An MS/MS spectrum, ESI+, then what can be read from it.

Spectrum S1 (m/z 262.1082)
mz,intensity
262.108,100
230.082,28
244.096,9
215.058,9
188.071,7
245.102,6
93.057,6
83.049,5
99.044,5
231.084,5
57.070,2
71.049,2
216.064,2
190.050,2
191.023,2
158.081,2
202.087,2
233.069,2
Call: Ion C14H16NO4+, likely [M+H]+ of C14H15NO4; structure open. (p = 0.76). Observed at 0.5 min.
Peaks: 57.070: C4H9+ | 71.049: C4H7O+ | 83.049: C5H7O+ | 93.057: C6H7N+• | 99.044: C5H7O2+ | 158.081: C7H12NO3+ | 188.071: C11H10NO2+ (loss of C3H6O2) | 190.050: C10H8NO3+ (loss of C4H8O) | 202.087: C12H12NO2+ (loss of C2H4O2) | 215.058: C12H9NO3+• | 230.082: C13H12NO3+ (loss of CH4O) | 244.096: C14H14NO3+ (loss of H2O) | 262.108: C14H16NO4+ (precursor)

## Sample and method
Organism or sample type: Homo sapiens
Mass spectrometer: Q Exactive
Extract: ethanol-water (9:1)
Time: day 5
Method: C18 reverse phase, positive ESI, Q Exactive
Material: arm skin swab
